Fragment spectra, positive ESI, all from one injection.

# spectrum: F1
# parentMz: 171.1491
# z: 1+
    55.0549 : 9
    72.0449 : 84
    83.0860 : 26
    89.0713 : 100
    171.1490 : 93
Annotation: C9H19N2O+; most likely C9H18N2O as [M+H]+. No structure assigned. Confidence 0.90. Eluted at 1.4 min.
Assigned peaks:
- 171.1490: C9H19N2O+ (precursor)
- 89.0713: C3H9N2O+ (C6H10 lost)
- 83.0860: C6H11+ (C3H8N2O lost)
- 72.0449: C3H6NO+ (C6H13N lost)
- 55.0549: C4H7+
Structure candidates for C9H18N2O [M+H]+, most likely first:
- 28% 3-Cyclohexyl-1,1-dimethylurea, CN(C)C(=O)NC1CCCCC1
- 72% none of these

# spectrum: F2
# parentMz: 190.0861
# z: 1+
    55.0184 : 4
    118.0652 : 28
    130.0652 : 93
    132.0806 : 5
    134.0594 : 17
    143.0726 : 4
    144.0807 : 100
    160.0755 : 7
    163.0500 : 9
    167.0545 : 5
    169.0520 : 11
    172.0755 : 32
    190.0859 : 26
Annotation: C11H12NO2+; most likely C11H11NO2 as [M+H]+. No structure assigned. Likely class: Indoles and derivatives. Confidence 0.89. Eluted at 1.4 min.
Assigned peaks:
- 190.0859: C11H12NO2+ (precursor)
- 172.0755: C11H10NO+ (H2O lost)
- 160.0755: C10H10NO+ (CH2O lost)
- 144.0807: C10H10N+ (CH2O2 lost)
- 134.0594: C8H8NO+ (C3H4O lost)
- 132.0806: C9H10N+ (C2H2O2 lost)
- 130.0652: C9H8N+ (C2H4O2 lost)
- 118.0652: C8H8N+ (C3H4O2 lost)
- 55.0184: C3H3O+
Structure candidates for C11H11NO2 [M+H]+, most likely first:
- 25% 2-hydroxy-3-(1H-indol-3-yl)propanal, O=CC(O)Cc1c[nH]c2ccccc12
- 5% 2-hydroxy-3-(1H-indol-2-yl)propanal, O=CC(O)Cc1cc2ccccc2[nH]1
- 70% none of these

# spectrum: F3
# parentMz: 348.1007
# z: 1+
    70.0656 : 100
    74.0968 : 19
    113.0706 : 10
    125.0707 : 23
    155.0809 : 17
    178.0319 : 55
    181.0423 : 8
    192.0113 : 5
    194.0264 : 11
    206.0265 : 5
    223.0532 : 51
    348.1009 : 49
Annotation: C16H18N3O4S+; most likely C16H17N3O4S as [M+H]+. No structure assigned. Confidence 0.89. Eluted at 1.5 min.
Assigned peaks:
- 348.1009: C16H18N3O4S+ (precursor)
- 223.0532: C10H11N2O2S+
- 206.0265: C10H8NO2S+
- 194.0264: C9H8NO2S+
- 192.0113: C9H6NO2S+
- 181.0423: C8H9N2OS+
- 178.0319: C9H8NOS+
- 155.0809: C7H11N2O2+
- 125.0707: C6H9N2O+
- 113.0706: C5H9N2O+
- 74.0968: C4H12N+
- 70.0656: C4H8N+

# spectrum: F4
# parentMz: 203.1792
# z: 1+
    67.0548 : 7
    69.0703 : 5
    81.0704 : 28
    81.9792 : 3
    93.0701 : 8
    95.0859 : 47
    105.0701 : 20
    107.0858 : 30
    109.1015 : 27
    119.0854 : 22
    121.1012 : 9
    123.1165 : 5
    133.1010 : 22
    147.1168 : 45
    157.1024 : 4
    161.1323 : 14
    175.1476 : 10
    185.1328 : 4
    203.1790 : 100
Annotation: Ion formula C15H23+; adduct and structure open. Confidence 1.00. Eluted at 1.5 min.
Assigned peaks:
- 203.1790: C15H23+ (precursor)
- 175.1476: C13H19+ (C2H4 lost)
- 161.1323: C12H17+ (C3H6 lost)
- 147.1168: C11H15+ (C4H8 lost)
- 133.1010: C10H13+ (C5H10 lost)
- 123.1165: C9H15+ (C6H8 lost)
- 121.1012: C9H13+ (C6H10 lost)
- 119.0854: C9H11+ (C6H12 lost)
- 109.1015: C8H13+ (C7H10 lost)
- 107.0858: C8H11+ (C7H12 lost)
- 105.0701: C8H9+ (C7H14 lost)
- 95.0859: C7H11+
- 93.0701: C7H9+
- 81.0704: C6H9+
- 69.0703: C5H9+
- 67.0548: C5H7+

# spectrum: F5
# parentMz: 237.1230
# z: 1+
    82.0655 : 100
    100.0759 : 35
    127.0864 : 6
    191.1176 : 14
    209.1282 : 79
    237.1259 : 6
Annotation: Ion formula C12H17N2O3+; adduct and structure open. Confidence 0.99. Eluted at 1.5 min.
Assigned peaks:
- 237.1259: C12H17N2O3+ (precursor)
- 209.1282: C11H17N2O2+ (CO lost)
- 191.1176: C11H15N2O+ (CH2O2 lost)
- 127.0864: C6H11N2O+
- 100.0759: C5H10NO+
- 82.0655: C5H8N+

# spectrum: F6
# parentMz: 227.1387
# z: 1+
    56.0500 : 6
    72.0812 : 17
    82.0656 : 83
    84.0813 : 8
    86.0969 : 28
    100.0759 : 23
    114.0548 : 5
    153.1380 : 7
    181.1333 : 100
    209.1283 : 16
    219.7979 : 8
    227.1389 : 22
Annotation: C11H19N2O3+; most likely C11H18N2O3 as [M+H]+. No structure assigned. Likely class: Carboxylic acids and derivatives. Confidence 0.91. Eluted at 1.5 min.
Assigned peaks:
- 227.1389: C11H19N2O3+ (precursor)
- 209.1283: C11H17N2O2+ (H2O lost)
- 181.1333: C10H17N2O+ (CH2O2 lost)
- 153.1380: C9H17N2+ (C2H2O3 lost)
- 114.0548: C5H8NO2+
- 100.0759: C5H10NO+
- 86.0969: C5H12N+
- 84.0813: C5H10N+
- 82.0656: C5H8N+
- 72.0812: C4H10N+
- 56.0500: C3H6N+
Structure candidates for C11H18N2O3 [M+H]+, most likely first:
- 9% CC(C)C(NC(=O)C1CCC=CN1)C(=O)O (in silico)
- 3% CC(C)C1NC(=O)C2CCCC(O)N2C1=O (in silico)
- 88% none of these

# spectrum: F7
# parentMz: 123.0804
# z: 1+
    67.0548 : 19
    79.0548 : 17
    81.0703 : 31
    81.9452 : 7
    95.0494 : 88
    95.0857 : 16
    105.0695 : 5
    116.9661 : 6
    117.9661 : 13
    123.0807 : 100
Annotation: C8H11O+; most likely C8H10O as [M+H]+. No structure assigned. Confidence 0.93. Eluted at 1.5 min.
Assigned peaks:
- 123.0807: C8H11O+ (precursor)
- 105.0695: C8H9+ (H2O lost)
- 95.0857: C7H11+ (CO lost)
- 95.0494: C6H7O+ (C2H4 lost)
- 81.0703: C6H9+ (C2H2O lost)
- 79.0548: C6H7+ (C2H4O lost)
- 67.0548: C5H7+ (C3H4O lost)
Structure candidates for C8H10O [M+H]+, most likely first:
- 19% 4-Ethylphenol, CCc1ccc(O)cc1
- 5% 2-Ethylphenol, CCc1ccccc1O
- 5% 3-Ethylphenol, CCc1cccc(O)c1
- 71% none of these

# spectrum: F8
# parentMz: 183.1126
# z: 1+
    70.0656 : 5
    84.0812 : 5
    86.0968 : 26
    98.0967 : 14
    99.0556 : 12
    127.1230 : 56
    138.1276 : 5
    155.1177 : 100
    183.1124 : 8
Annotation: Ion formula C9H15N2O2+; adduct and structure open. Likely class: Carboxylic acids and derivatives. Confidence 0.97. Eluted at 1.5 min.
Assigned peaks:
- 183.1124: C9H15N2O2+ (precursor)
- 155.1177: C8H15N2O+ (CO lost)
- 127.1230: C7H15N2+ (C2O2 lost)
- 99.0556: C4H7N2O+ (C5H8O lost)
- 98.0967: C6H12N+ (C3H3NO2 lost)
- 86.0968: C5H12N+ (C4H3NO2 lost)
- 84.0812: C5H10N+ (C4H5NO2 lost)
- 70.0656: C4H8N+

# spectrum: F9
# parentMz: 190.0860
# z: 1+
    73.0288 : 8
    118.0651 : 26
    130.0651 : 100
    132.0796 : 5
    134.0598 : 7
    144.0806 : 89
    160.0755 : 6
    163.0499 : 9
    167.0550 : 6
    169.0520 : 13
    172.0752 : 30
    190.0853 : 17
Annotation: C11H12NO2+; most likely C11H11NO2 as [M+H]+. No structure assigned. Likely class: Indoles and derivatives. Confidence 0.89. Eluted at 1.5 min.
Assigned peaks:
- 190.0853: C11H12NO2+ (precursor)
- 172.0752: C11H10NO+ (H2O lost)
- 160.0755: C10H10NO+ (CH2O lost)
- 144.0806: C10H10N+ (CH2O2 lost)
- 134.0598: C8H8NO+ (C3H4O lost)
- 130.0651: C9H8N+ (C2H4O2 lost)
- 118.0651: C8H8N+ (C3H4O2 lost)
- 73.0288: C3H5O2+
Structure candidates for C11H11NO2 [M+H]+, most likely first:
- 25% 2-hydroxy-3-(1H-indol-3-yl)propanal, O=CC(O)Cc1c[nH]c2ccccc12
- 5% 2-hydroxy-3-(1H-indol-2-yl)propanal, O=CC(O)Cc1cc2ccccc2[nH]1
- 70% none of these

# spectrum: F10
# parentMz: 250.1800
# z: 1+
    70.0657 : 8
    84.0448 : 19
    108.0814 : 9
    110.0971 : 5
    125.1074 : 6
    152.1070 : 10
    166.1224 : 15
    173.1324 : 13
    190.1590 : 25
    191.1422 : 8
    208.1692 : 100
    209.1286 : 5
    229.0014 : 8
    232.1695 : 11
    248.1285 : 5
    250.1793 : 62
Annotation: Ion formula C15H24NO2+; adduct and structure open. Confidence 0.99. Eluted at 1.6 min.
Assigned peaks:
- 250.1793: C15H24NO2+ (precursor)
- 232.1695: C15H22NO+ (H2O lost)
- 208.1692: C13H22NO+ (C2H2O lost)
- 190.1590: C13H20N+ (C2H4O2 lost)
- 173.1324: C13H17+ (C2H7NO2 lost)
- 166.1224: C10H16NO+ (C5H8O lost)
- 152.1070: C9H14NO+ (C6H10O lost)
- 110.0971: C7H12N+
- 108.0814: C7H10N+
- 84.0448: C4H6NO+
- 70.0657: C4H8N+

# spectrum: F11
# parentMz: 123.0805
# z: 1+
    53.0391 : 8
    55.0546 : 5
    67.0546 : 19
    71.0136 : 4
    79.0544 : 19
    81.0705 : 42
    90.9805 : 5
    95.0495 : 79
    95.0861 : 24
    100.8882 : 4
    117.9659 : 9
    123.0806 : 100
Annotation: C8H11O+; most likely C8H10O as [M+H]+. No structure assigned. Confidence 0.92. Eluted at 1.6 min.
Assigned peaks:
- 123.0806: C8H11O+ (precursor)
- 95.0861: C7H11+ (CO lost)
- 95.0495: C6H7O+ (C2H4 lost)
- 81.0705: C6H9+ (C2H2O lost)
- 79.0544: C6H7+ (C2H4O lost)
- 67.0546: C5H7+ (C3H4O lost)
- 55.0546: C4H7+ (C4H4O lost)
- 53.0391: C4H5+ (C4H6O lost)
Structure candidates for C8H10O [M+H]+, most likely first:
- 19% 4-Ethylphenol, CCc1ccc(O)cc1
- 5% 2-Ethylphenol, CCc1ccccc1O
- 5% 3-Ethylphenol, CCc1cccc(O)c1
- 71% none of these

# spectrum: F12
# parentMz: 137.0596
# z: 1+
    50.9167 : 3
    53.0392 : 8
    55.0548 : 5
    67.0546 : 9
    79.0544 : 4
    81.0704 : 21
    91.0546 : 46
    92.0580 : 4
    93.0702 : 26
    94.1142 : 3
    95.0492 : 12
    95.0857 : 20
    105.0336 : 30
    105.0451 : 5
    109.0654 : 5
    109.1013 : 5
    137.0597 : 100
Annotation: Ion formula C8H9O2+; adduct and structure open. Likely class: Benzene and substituted derivatives. Confidence 1.00. Eluted at 1.6 min.
Assigned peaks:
- 137.0597: C8H9O2+ (precursor)
- 109.0654: C7H9O+ (CO lost)
- 105.0336: C7H5O+ (CH4O lost)
- 95.0492: C6H7O+ (C2H2O lost)
- 93.0702: C7H9+ (CO2 lost)
- 91.0546: C7H7+ (CH2O2 lost)
- 81.0704: C6H9+ (C2O2 lost)
- 79.0544: C6H7+ (C2H2O2 lost)
- 67.0546: C5H7+ (C3H2O2 lost)
- 55.0548: C4H7+ (C4H2O2 lost)
- 53.0392: C4H5+ (C4H4O2 lost)

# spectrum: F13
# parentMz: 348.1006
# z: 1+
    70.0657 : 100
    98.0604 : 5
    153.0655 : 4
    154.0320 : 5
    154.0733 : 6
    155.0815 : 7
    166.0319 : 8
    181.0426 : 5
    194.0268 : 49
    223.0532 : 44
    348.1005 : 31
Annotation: C16H18N3O4S+; most likely C16H17N3O4S as [M+H]+. No structure assigned. Confidence 0.98. Eluted at 1.7 min.
Assigned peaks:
- 348.1005: C16H18N3O4S+ (precursor)
- 223.0532: C10H11N2O2S+
- 194.0268: C9H8NO2S+
- 181.0426: C8H9N2OS+
- 166.0319: C8H8NOS+
- 155.0815: C7H11N2O2+
- 154.0320: C7H8NOS+
- 153.0655: C7H9N2O2+
- 98.0604: C5H8NO+
- 70.0657: C4H8N+

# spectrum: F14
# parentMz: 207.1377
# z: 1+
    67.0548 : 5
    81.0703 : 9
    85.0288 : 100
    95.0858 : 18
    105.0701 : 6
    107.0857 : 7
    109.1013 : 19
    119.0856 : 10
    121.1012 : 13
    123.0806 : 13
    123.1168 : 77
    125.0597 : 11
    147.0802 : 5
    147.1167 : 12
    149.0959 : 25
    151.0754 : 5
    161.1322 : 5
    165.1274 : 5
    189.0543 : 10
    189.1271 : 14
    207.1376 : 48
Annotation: Ion formula C13H19O2+; adduct and structure open. Confidence 0.99. Eluted at 1.7 min.
Assigned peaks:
- 207.1376: C13H19O2+ (precursor)
- 189.1271: C13H17O+ (H2O lost)
- 165.1274: C11H17O+ (C2H2O lost)
- 161.1322: C12H17+ (CH2O2 lost)
- 151.0754: C9H11O2+ (C4H8 lost)
- 149.0959: C10H13O+ (C3H6O lost)
- 147.1167: C11H15+ (C2H4O2 lost)
- 147.0802: C10H11O+ (C3H8O lost)
- 125.0597: C7H9O2+ (C6H10 lost)
- 123.1168: C9H15+ (C4H4O2 lost)
- 123.0806: C8H11O+ (C5H8O lost)
- 121.1012: C9H13+ (C4H6O2 lost)
- 119.0856: C9H11+ (C4H8O2 lost)
- 109.1013: C8H13+ (C5H6O2 lost)
- 107.0857: C8H11+
- 105.0701: C8H9+
- 95.0858: C7H11+
- 85.0288: C4H5O2+
- 81.0703: C6H9+
- 67.0548: C5H7+

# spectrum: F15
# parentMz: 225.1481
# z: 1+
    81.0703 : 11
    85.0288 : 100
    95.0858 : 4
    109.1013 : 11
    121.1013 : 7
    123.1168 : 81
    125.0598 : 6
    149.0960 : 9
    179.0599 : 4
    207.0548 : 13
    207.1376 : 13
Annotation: Ion formula C13H21O3+; adduct and structure open. Confidence 1.00. Eluted at 1.7 min.
Assigned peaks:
- 207.1376: C13H19O2+ (H2O lost)
- 149.0960: C10H13O+ (C3H8O2 lost)
- 125.0598: C7H9O2+
- 123.1168: C9H15+
- 121.1013: C9H13+
- 109.1013: C8H13+
- 95.0858: C7H11+
- 85.0288: C4H5O2+
- 81.0703: C6H9+

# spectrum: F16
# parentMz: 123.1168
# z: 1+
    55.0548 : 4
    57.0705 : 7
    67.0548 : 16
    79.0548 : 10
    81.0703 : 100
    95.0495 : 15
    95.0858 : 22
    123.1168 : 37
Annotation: Ion formula C9H15+; adduct and structure open. Confidence 1.00. Eluted at 1.7 min.
Assigned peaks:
- 123.1168: C9H15+ (precursor)
- 95.0858: C7H11+ (C2H4 lost)
- 81.0703: C6H9+ (C3H6 lost)
- 79.0548: C6H7+ (C3H8 lost)
- 67.0548: C5H7+ (C4H8 lost)
- 57.0705: C4H9+ (C5H6 lost)
- 55.0548: C4H7+ (C5H8 lost)

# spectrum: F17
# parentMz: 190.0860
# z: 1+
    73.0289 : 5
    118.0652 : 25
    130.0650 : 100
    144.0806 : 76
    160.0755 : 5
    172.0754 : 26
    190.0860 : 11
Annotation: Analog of Indolelactic acid (O=C(O)C(O)Cc1c[nH]c2ccccc12); mass difference -15.9949, -O. So [M+H]+ of C11H11NO2. Treat the relationship as a lead only. Eluted at 1.7 min.
Assigned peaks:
- 190.0860: C11H12NO2+ (precursor)
- 172.0754: C11H10NO+ (H2O lost)
- 160.0755: C10H10NO+ (CH2O lost)
- 144.0806: C10H10N+ (CH2O2 lost)
- 130.0650: C9H8N+ (C2H4O2 lost)
- 118.0652: C8H8N+ (C3H4O2 lost)

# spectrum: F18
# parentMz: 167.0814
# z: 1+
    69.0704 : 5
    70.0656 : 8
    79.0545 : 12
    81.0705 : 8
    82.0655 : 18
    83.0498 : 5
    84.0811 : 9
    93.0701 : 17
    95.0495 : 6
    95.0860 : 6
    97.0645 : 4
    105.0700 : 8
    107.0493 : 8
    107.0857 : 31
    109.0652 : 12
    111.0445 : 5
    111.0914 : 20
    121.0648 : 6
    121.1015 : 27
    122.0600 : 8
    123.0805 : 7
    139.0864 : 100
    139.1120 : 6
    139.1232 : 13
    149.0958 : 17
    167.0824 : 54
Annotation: Ion formula C8H11N2O2+; adduct and structure open. Confidence 0.98. Eluted at 1.7 min.
Assigned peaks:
- 167.0824: C8H11N2O2+ (precursor)
- 139.0864: C7H11N2O+ (CO lost)
- 122.0600: C7H8NO+ (CH3NO lost)
- 111.0914: C6H11N2+ (C2O2 lost)
- 111.0445: C6H7O2+ (C2H4N2 lost)
- 109.0652: C7H9O+ (CH2N2O lost)
- 107.0493: C7H7O+ (CH4N2O lost)
- 97.0645: C6H9O+ (C2H2N2O lost)
- 95.0860: C7H11+ (CN2O2 lost)
- 95.0495: C6H7O+ (C2H4N2O lost)
- 93.0701: C7H9+ (CH2N2O2 lost)
- 84.0811: C5H10N+ (C3HNO2 lost)
- 83.0498: C5H7O+ (C3H4N2O lost)
- 82.0655: C5H8N+ (C3H3NO2 lost)
- 81.0705: C6H9+ (C2H2N2O2 lost)
- 79.0545: C6H7+ (C2H4N2O2 lost)
- 70.0656: C4H8N+ (C4H3NO2 lost)
- 69.0704: C5H9+ (C3H2N2O2 lost)

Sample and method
Sample origin: Streptomyces sp.
Mass spectrometer: Q Exactive HF
Dataset: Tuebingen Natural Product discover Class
